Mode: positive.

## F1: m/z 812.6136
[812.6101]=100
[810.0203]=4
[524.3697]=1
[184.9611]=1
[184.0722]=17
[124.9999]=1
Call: Level 3: PC 38:3 | C46H86NO8P | [M+H]+. Sum composition; the individual chains are not resolved. It comes off at 7.0 min.
Assigned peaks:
- 124.9999: C2H6O4P+
- 184.0722: C5H15NO4P+
- 524.3697: C26H55NO7P+
- 812.6101: C46H87NO8P+ precursor

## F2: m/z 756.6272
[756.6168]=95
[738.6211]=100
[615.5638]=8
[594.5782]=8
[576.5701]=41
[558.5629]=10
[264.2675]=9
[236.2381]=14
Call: Ion C44H86NO8+, likely [M+H]+ of C44H85NO8; structure open. Class: Sphingolipids. It comes off at 7.4 min.
Assigned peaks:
- 236.2381: C16H30N+
- 264.2675: C18H34N+
- 558.5629: C38H72NO+
- 576.5701: C38H74NO2+
- 738.6211: C44H84NO7+

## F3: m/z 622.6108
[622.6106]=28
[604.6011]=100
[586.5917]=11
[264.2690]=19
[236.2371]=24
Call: The ion is C40H80NO3+. Class: Sphingolipids. It comes off at 8.5 min.
Assigned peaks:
- 236.2371: C16H30N+
- 264.2690: C18H34N+
- 586.5917: C40H76NO+
- 604.6011: C40H78NO2+
- 622.6106: C40H80NO3+ precursor

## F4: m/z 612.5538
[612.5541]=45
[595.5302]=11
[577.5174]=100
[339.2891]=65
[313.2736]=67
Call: Head-group and chain ions give diacylglycerol: DG 16:0_18:1, C37H70O5, [M+NH4]+. Chain lengths come from the fragments; sn-positions and double-bond positions are open. It comes off at 7.9 min.
Assigned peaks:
- 313.2736: C19H37O3+
- 339.2891: C21H39O3+
- 577.5174: C37H69O4+
- 595.5302: C37H71O5+
- 612.5541: C37H74NO5+ precursor

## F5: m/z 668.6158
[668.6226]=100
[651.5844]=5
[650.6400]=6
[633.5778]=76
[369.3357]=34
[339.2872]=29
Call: Fragments are those of a diacylglycerol. Mass fits DG 18:1_20:0, C41H78O5, as [M+NH4]+. It comes off at 8.6 min.
Assigned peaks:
- 339.2872: C21H39O3+
- 369.3357: C23H45O3+
- 633.5778: C41H77O4+
- 668.6226: C41H82NO5+ precursor

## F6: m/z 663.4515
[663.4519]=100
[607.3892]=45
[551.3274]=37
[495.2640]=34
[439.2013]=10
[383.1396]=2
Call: [M+H]+ of Tris(2,4-di-tert-butylphenyl)phosphate (C42H63O4P); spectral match. CC(C)(C)c1ccc(OP(=O)(Oc2ccc(C(C)(C)C)cc2C(C)(C)C)Oc2ccc(C(C)(C)C)cc2C(C)(C)C)c(C(C)(C)C)c1 No standard was run, so an isomer is possible. Belongs to Organic phosphoric acids and derivatives. It comes off at 7.6 min.
Assigned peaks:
- 383.1396: C22H24O4P+
- 439.2013: C26H32O4P+
- 495.2640: C30H40O4P+
- 551.3274: C34H48O4P+
- 607.3892: C38H56O4P+
- 663.4519: C42H64O4P+ precursor

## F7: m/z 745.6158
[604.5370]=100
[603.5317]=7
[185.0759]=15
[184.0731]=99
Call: [M+H]+ of SM 37:1;O2, C42H85N2O6P (rule-based lipid annotation). Sum composition; the individual chains are not resolved. It comes off at 6.9 min.
Assigned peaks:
- 184.0731: C5H15NO4P+

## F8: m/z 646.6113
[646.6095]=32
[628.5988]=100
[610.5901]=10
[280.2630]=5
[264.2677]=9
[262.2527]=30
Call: Ion C42H80NO3+, likely [M+H]+ of C42H79NO3; structure open. Class: Sphingolipids. It comes off at 8.1 min.
Assigned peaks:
- 262.2527: C18H32N+
- 264.2677: C18H34N+
- 280.2630: C18H34NO+
- 610.5901: C42H76NO+
- 628.5988: C42H78NO2+
- 646.6095: C42H80NO3+ precursor

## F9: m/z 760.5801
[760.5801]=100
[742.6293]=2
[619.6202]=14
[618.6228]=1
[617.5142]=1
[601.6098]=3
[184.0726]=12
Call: Fragments are those of a phosphatidylcholine. Mass fits PC 34:1, C42H82NO8P, as [M+H]+. Sum composition; the individual chains are not resolved. It comes off at 8.0 min.
Assigned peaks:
- 184.0726: C5H15NO4P+
- 617.5142: C39H69O5+
- 618.6228: C41H80NO2+
- 760.5801: C42H83NO8P+ precursor

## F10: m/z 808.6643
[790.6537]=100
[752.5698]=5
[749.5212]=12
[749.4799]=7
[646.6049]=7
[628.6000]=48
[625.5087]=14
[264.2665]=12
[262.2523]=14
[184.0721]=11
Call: Ion C48H90NO8+, likely [M+H]+ of C48H89NO8; structure open. Class: Sphingolipids. It comes off at 7.5 min.
Assigned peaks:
- 184.0721: C9H12O4+•
- 262.2523: C18H32N+
- 790.6537: C48H88NO7+

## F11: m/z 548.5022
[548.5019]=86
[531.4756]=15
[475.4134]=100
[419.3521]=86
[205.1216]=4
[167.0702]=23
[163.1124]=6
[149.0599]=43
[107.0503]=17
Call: The ion is C35H66NO3+. Class: Fatty Acyls. It comes off at 8.1 min.
Assigned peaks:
- 107.0503: C7H7O+
- 149.0599: C9H9O2+
- 163.1124: C11H15O+
- 167.0702: C9H11O3+
- 205.1216: C13H17O2+
- 419.3521: C27H47O3+
- 475.4134: C31H55O3+
- 531.4756: C35H63O3+
- 548.5019: C35H66NO3+ precursor

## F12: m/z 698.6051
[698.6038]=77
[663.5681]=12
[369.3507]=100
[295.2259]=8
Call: Ion C45H80NO4+, likely [M+NH4]+ of C45H76O4; structure open. Class: Steroids and steroid derivatives. It comes off at 8.5 min.
Assigned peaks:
- 295.2259: C18H31O3+
- 369.3507: C27H45+
- 663.5681: C45H75O3+
- 698.6038: C45H80NO4+ precursor

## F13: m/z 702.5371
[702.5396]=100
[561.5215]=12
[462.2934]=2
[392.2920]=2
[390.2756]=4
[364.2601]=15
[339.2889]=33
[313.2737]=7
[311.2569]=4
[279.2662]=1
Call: Ion C39H77NO7P+, likely [M+H]+ of C39H76NO7P; structure open. Class: Glycerophospholipids. It comes off at 7.1 min.
Assigned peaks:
- 311.2569: C19H35O3+
- 313.2737: C19H37O3+
- 339.2889: C21H39O3+
- 364.2601: C18H39NO4P+
- 390.2756: C20H41NO4P+
- 392.2920: C20H43NO4P+
- 561.5215: C37H69O3+
- 702.5396: C39H77NO7P+ precursor

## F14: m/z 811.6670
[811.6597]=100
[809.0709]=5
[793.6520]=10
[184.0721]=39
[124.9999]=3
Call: Level 3: SM 42:3;O2 | C47H91N2O6P | [M+H]+. Sum composition; the individual chains are not resolved. It comes off at 7.2 min.
Assigned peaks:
- 124.9999: C2H6O4P+
- 811.6597: C47H92N2O6P+ precursor

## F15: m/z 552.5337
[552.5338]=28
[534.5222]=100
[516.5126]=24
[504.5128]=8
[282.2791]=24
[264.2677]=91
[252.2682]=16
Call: ceramide; Cer 18:1;O2/17:0; C35H69NO3; [M+H]+. Double-bond positions are not determined. It comes off at 7.1 min.
Assigned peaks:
- 252.2682: C17H34N+
- 264.2677: C18H34N+
- 282.2791: C18H36NO+
- 504.5128: C34H66NO+
- 516.5126: C35H66NO+
- 534.5222: C35H68NO2+
- 552.5338: C35H70NO3+ precursor

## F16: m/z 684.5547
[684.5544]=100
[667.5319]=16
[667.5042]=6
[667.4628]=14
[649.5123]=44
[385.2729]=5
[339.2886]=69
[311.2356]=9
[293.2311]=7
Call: Ion C43H74NO5+, likely [M+NH4]+ of C43H70O5; structure open. Class: Glycerolipids. It comes off at 7.5 min.
Assigned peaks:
- 293.2311: C15H33O5+
- 311.2356: C22H31O+
- 339.2886: C21H39O3+
- 385.2729: C25H37O3+
- 667.5319: C43H71O5+
- 684.5544: C43H74NO5+ precursor

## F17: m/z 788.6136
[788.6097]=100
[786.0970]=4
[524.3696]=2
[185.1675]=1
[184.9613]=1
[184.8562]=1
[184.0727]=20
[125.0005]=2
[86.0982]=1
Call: [M+H]+ of PC 36:1, C44H86NO8P (rule-based lipid annotation). Only the total of carbons and double bonds is known. It comes off at 7.2 min.
Assigned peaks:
- 125.0005: C2H6O4P+
- 184.0727: C5H15NO4P+
- 524.3696: C26H55NO7P+
- 788.6097: C44H87NO8P+ precursor

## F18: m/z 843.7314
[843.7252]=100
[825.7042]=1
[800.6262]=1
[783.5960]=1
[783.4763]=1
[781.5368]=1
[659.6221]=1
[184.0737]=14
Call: sphingomyelin; SM 44:1;O2; C49H99N2O6P; [M+H]+. Only the total of carbons and double bonds is known. It comes off at 8.7 min.
Assigned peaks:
- 184.0737: C5H15NO4P+
- 843.7252: C49H100N2O6P+ precursor

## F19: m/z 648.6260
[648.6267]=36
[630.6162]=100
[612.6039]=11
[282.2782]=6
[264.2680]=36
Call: Head-group and chain ions give ceramide: Cer 18:1;O2/24:1, C42H81NO3, [M+H]+. Double-bond positions are not determined. It comes off at 8.5 min.
Assigned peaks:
- 264.2680: C18H34N+
- 282.2782: C18H36NO+
- 612.6039: C42H78NO+
- 630.6162: C42H80NO2+
- 648.6267: C42H82NO3+ precursor

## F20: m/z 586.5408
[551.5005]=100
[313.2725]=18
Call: Ion C35H72NO5+, likely [M+NH4]+ of C35H68O5; structure open. Class: Glycerolipids. It comes off at 7.9 min.
Assigned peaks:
- 313.2725: C19H37O3+
- 551.5005: C35H67O4+

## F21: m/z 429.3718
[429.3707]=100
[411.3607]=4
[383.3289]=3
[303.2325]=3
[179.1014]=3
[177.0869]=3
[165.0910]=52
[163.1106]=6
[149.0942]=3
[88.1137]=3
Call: The ion is C29H49O2+. It comes off at 7.5 min.
Assigned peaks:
- 165.0910: C10H13O2+
- 303.2325: C20H31O2+
- 383.3289: C27H43O+
- 411.3607: C29H47O+
- 429.3707: C29H49O2+ precursor

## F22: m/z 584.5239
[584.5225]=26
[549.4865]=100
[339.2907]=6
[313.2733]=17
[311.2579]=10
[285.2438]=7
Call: Ion C35H70NO5+, likely [M+NH4]+ of C35H66O5; structure open. It comes off at 7.5 min.
Assigned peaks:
- 285.2438: C17H33O3+
- 311.2579: C19H35O3+
- 313.2733: C19H37O3+
- 339.2907: C21H39O3+
- 549.4865: C35H65O4+
- 584.5225: C35H70NO5+ precursor

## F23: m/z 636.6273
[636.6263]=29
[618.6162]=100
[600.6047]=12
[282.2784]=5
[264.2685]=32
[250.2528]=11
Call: [M+H]+ of Cer 41:1;O2, C41H81NO3 (rule-based lipid annotation). Only the total of carbons and double bonds is known. It comes off at 8.7 min.
Assigned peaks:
- 250.2528: C17H32N+
- 264.2685: C18H34N+
- 282.2784: C18H36NO+
- 600.6047: C41H78NO+
- 618.6162: C41H80NO2+
- 636.6263: C41H82NO3+ precursor

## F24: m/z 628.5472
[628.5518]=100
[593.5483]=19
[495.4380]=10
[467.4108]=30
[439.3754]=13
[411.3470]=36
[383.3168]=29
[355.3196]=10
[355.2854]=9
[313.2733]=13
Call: [M+NH4]+ of TG 34:0, C37H70O6 (rule-based lipid annotation). It comes off at 8.3 min.
Assigned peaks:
- 313.2733: C19H37O3+
- 355.2854: C21H39O4+
- 355.3196: C22H43O3+
- 383.3168: C23H43O4+
- 411.3470: C25H47O4+
- 439.3754: C27H51O4+
- 467.4108: C29H55O4+
- 495.4380: C31H59O4+
- 628.5518: C37H74NO6+ precursor

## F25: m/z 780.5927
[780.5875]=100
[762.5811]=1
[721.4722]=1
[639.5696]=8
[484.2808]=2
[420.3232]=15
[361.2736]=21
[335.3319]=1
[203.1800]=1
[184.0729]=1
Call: The ion is C45H83NO7P+. It comes off at 7.8 min.
Assigned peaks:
- 184.0729: C5H15NO4P+
- 203.1800: C15H23+
- 335.3319: C23H43O+
- 361.2736: C23H37O3+
- 420.3232: C22H47NO4P+
- 484.2808: C25H43NO6P+
- 639.5696: C43H75O3+
- 762.5811: C45H81NO6P+
- 780.5875: C45H83NO7P+ precursor

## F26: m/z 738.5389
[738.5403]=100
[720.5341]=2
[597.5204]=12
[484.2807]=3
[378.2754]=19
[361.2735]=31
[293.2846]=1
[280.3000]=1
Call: Ion C42H77NO7P+, likely [M+H]+ of C42H76NO7P; structure open. Class: Glycerophospholipids. It comes off at 6.9 min.
Assigned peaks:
- 280.3000: C19H38N+
- 293.2846: C20H37O+
- 361.2735: C23H37O3+
- 378.2754: C19H41NO4P+
- 484.2807: C25H43NO6P+
- 720.5341: C42H75NO6P+
- 738.5403: C42H77NO7P+ precursor

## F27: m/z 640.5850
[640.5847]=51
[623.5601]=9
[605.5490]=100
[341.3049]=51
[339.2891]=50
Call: Ion C39H78NO5+, likely [M+NH4]+ of C39H74O5; structure open. It comes off at 8.4 min.
Assigned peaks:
- 339.2891: C21H39O3+
- 341.3049: C21H41O3+
- 605.5490: C39H73O4+
- 623.5601: C39H75O5+
- 640.5847: C39H78NO5+ precursor

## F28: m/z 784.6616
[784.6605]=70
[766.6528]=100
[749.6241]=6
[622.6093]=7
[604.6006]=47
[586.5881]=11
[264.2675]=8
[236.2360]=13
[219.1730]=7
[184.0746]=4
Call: Ion C46H90NO8+, likely [M+H]+ of C46H89NO8; structure open. Class: Sphingolipids. It comes off at 7.9 min.
Assigned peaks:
- 184.0746: C12H10NO+
- 219.1730: C15H23O+
- 236.2360: C16H30N+
- 264.2675: C18H34N+
- 604.6006: C40H78NO2+
- 622.6093: C40H80NO3+
- 766.6528: C46H88NO7+
- 784.6605: C46H90NO8+ precursor

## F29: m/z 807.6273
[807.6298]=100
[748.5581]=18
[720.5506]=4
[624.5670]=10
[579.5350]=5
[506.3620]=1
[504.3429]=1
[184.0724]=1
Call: Lipid SM 40:2;O2 (C45H89N2O6P, [M+Na]+); chains and positions are not fixed. It comes off at 7.2 min.
Assigned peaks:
- 748.5581: C42H80NNaO6P+
- 807.6298: C45H89N2NaO6P+ precursor

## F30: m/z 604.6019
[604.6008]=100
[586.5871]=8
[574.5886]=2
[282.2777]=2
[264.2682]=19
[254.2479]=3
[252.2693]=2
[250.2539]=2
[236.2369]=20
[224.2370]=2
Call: The ion is C40H78NO2+. It comes off at 8.5 min.
Assigned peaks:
- 224.2370: C15H30N+
- 236.2369: C16H30N+
- 250.2539: C17H32N+
- 252.2693: C17H34N+
- 254.2479: C16H32NO+
- 264.2682: C18H34N+
- 282.2777: C18H36NO+
- 574.5886: C39H76NO+
- 604.6008: C40H78NO2+ precursor

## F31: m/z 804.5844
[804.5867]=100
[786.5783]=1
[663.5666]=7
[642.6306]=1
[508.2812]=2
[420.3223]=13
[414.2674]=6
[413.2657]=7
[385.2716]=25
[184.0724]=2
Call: The ion is C47H83NO7P+. Class: Glycerophospholipids. It comes off at 7.7 min.
Assigned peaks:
- 184.0724: C5H15NO4P+
- 413.2657: C19H42O7P+
- 420.3223: C22H47NO4P+
- 508.2812: C27H43NO6P+
- 786.5783: C47H81NO6P+
- 804.5867: C47H83NO7P+ precursor

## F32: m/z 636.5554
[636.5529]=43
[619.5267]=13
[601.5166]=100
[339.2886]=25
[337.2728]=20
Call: Fragments are those of a diacylglycerol. Mass fits DG 18:1_18:2, C39H70O5, as [M+NH4]+. Double-bond positions are not determined. It comes off at 7.7 min.
Assigned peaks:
- 337.2728: C21H37O3+
- 339.2886: C21H39O3+
- 601.5166: C39H69O4+
- 619.5267: C39H71O5+
- 636.5529: C39H74NO5+ precursor

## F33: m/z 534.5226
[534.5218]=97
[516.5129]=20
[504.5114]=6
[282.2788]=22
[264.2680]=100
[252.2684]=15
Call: The ion is C35H68NO2+. It comes off at 7.1 min.
Assigned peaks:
- 252.2684: C17H34N+
- 264.2680: C18H34N+
- 282.2788: C18H36NO+
- 504.5114: C34H66NO+
- 516.5129: C35H66NO+
- 534.5218: C35H68NO2+ precursor

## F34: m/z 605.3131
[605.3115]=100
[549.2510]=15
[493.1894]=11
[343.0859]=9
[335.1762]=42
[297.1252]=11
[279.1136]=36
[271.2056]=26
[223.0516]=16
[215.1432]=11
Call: C33H50O6P2, [M+H]+: Bis (2,4-di-tert-butylphenyl) pentaerythritol diphosphite or an isomer (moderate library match). CC(C)(C)c1cc(C(C)(C)C)ccc1OP1OCC2(CO1)COP(Oc1ccc(C(C)(C)C)cc1C(C)(C)C)OC2. It comes off at 7.2 min.
Assigned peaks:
- 215.1432: C15H19O+
- 223.0516: C11H12O3P+
- 271.2056: C19H27O+
- 605.3115: C33H51O6P2+ precursor

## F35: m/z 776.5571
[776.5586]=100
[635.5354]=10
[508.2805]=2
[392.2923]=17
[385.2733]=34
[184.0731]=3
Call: The ion is C45H79NO7P+. Class: Glycerophospholipids. It comes off at 7.2 min.
Assigned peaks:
- 184.0731: C5H15NO4P+
- 392.2923: C20H43NO4P+
- 508.2805: C27H43NO6P+
- 776.5586: C45H79NO7P+ precursor

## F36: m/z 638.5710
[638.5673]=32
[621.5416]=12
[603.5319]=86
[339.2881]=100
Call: DG 18:1_18:1, C39H72O5, [M+NH4]+; diacylglycerol by its class-specific fragments. It comes off at 8.0 min.
Assigned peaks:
- 339.2881: C21H39O3+
- 603.5319: C39H71O4+
- 621.5416: C39H73O5+
- 638.5673: C39H76NO5+ precursor

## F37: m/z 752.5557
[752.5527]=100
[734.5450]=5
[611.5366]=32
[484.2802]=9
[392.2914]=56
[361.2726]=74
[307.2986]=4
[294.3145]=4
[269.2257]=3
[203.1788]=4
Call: [M+H]+ of C43H78NO7P. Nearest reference: PE O-38:5; the fit is partial. It comes off at 7.2 min.
Assigned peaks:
- 203.1788: C15H23+
- 269.2257: C20H29+
- 294.3145: C20H40N+
- 307.2986: C21H39O+
- 361.2726: C23H37O3+
- 392.2914: C20H43NO4P+
- 734.5450: C43H77NO6P+
- 752.5527: C43H79NO7P+ precursor

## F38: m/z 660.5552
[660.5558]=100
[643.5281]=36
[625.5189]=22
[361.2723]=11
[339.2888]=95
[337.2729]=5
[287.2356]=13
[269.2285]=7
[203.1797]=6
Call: diacylglycerol; DG 18:1_20:4; C41H70O5; [M+NH4]+. Double-bond positions are not determined. It comes off at 7.6 min.
Assigned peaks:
- 203.1797: C15H23+
- 269.2285: C20H29+
- 287.2356: C20H31O+
- 337.2729: C21H37O3+
- 339.2888: C21H39O3+
- 361.2723: C23H37O3+
- 625.5189: C41H69O4+
- 643.5281: C41H71O5+
- 660.5558: C41H74NO5+ precursor

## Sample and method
Sample origin: Homo sapiens
Sample: treatment: rest; material: plasma; clinical group: scleroderma, low risk of PAH; method: reversed-phase LC-MS, positive mode, QTOF
Project: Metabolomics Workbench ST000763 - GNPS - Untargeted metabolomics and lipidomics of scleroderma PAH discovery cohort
